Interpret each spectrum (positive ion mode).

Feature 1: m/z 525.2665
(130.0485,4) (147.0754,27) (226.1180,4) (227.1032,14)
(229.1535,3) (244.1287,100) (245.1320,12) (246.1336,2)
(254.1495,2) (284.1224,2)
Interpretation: Composition C23H37N6O8+; not identified further. Class: Polypeptides. Observed at 4.7 min.

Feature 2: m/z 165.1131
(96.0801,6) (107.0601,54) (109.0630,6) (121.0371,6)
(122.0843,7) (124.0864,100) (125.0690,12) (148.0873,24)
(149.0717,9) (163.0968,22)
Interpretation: Composition C8H13N4+; not identified further. Observed at 13.1 min.

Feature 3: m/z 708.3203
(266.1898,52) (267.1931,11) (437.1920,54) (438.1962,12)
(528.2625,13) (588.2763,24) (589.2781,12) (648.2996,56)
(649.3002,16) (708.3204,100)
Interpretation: Formula only (level 4): C35H40F3N9O4, [M+H]+. Observed at 7.6 min.

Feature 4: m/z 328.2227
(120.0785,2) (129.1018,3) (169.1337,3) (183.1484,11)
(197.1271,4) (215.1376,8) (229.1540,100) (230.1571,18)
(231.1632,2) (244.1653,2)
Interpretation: Ion C16H30N3O4+, likely [M+H]+ of C16H29N3O4; structure open. Class: Carboxylic acids and derivatives. Observed at 4.1 min.
Structure candidates for C16H29N3O4 [M+H]+, most likely first: Diprotin B, CC(C)CC(NC(=O)C1CCCN1C(=O)C(N)C(C)C)C(=O)O, p=0.50 | CCC(C)C(NC(=O)C1CCCN1C(=O)C(N)C(C)C)C(=O)O, p=0.31 | none of these, p=0.19

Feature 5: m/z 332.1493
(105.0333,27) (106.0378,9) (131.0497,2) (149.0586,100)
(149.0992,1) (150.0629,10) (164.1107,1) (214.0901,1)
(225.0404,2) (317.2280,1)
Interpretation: Main product ions: 149.0586 C9H9O2+, 105.0333 C7H5O+. Best structure, with high confidence: Diethylene glycol dibenzoate, O=C(OCCOCCOC(=O)c1ccccc1)c1ccccc1 (C18H18O5, [M+NH4]+). Class: Benzene and substituted derivatives. Observed at 8.0 min.
Structure candidates for C18H18O5 [M+NH4]+, most likely first: Diethylene glycol dibenzoate, O=C(OCCOCCOC(=O)c1ccccc1)c1ccccc1, p=0.97 | none of these, p=0.03

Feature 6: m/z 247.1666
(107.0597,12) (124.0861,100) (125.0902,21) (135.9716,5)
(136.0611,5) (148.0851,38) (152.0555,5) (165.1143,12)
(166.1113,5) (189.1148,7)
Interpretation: Composition C12H19N6+; not identified further. This ion alone may not settle the call. Observed at 13.1 min.

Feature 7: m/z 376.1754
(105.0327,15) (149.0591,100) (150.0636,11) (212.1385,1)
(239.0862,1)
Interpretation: Best structure, with high confidence: Triethylene glycol dibenzoate, O=C(OCCOCCOCCOC(=O)c1ccccc1)c1ccccc1 (C20H22O6, [M+NH4]+). Class: Benzene and substituted derivatives. Observed at 7.9 min.
Structure candidates for C20H22O6 [M+NH4]+, most likely first: Triethylene glycol dibenzoate, O=C(OCCOCCOCCOC(=O)c1ccccc1)c1ccccc1, p=0.97 | none of these, p=0.03

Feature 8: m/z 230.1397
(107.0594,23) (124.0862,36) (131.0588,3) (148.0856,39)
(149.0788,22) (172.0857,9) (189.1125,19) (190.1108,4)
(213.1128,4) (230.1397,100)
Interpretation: Composition C12H16N5+; not identified further. Observed at 13.1 min.

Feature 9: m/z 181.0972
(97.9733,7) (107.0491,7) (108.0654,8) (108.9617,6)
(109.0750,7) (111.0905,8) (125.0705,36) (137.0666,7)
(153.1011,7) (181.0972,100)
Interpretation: Peaks explained: 153.1011 C8H13N2O+, 125.0705 C6H9N2O+, 111.0905 C6H11N2+, 109.0750 C6H9N2+, 107.0491 C7H7O+. Composition C9H13N2O2+; not identified further. Observed at 2.9 min.

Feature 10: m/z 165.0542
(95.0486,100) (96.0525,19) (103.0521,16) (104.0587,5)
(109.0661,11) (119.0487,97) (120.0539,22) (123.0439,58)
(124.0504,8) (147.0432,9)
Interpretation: Composition C9H9O3+; not identified further. Observed at 1.6 min.

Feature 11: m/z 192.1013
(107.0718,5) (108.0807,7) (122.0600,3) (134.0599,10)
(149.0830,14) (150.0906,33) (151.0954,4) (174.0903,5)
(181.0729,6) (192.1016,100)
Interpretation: Fragments: 174.0903 C11H12NO+, 150.0906 C9H12NO+, 134.0599 C8H8NO+, 122.0600 C7H8NO+, 108.0807 C7H10N+. Composition C11H14NO2+; not identified further. Observed at 5.0 min.

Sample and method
Species: Cutibacterium acnes
Instrument: maXis
Study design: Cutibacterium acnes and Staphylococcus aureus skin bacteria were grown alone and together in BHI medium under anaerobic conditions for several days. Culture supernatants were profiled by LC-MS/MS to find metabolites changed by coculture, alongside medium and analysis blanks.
Treatment: monoculture
Strain: KPA171202
Extract: methanol-water (4:1)
Medium: BHI broth, anaerobic
Time: day 8
Material: culture supernatant
Dataset: C.acnes and S.aureus BHI coculture
